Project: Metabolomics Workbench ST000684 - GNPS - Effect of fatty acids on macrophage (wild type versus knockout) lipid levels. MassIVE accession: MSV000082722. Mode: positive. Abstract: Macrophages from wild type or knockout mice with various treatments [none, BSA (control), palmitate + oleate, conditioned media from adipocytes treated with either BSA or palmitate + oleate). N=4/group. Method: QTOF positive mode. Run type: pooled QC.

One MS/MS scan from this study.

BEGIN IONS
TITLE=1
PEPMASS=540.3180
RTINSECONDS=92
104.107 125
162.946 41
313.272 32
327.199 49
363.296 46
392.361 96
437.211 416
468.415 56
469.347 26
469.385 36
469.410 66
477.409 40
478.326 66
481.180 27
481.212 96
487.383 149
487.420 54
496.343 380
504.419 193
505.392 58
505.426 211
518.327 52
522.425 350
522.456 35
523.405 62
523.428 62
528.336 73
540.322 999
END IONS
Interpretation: Not annotated.
